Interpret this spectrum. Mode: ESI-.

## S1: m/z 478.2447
m/z 61.988 = 999, 139.040 = 50 = C7H7O3-, 415.249 = 277, 416.252 = 38
Call: Best ion formula, uncertain: C25H36NO8-. (p = 0.71). CE 27.5.

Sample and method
Source given for the study: Syzygium hancei
Acquired on: Q Exactive
Project: Reference metabolome of Syzygium hancei, several tissues, redundant spectra removed
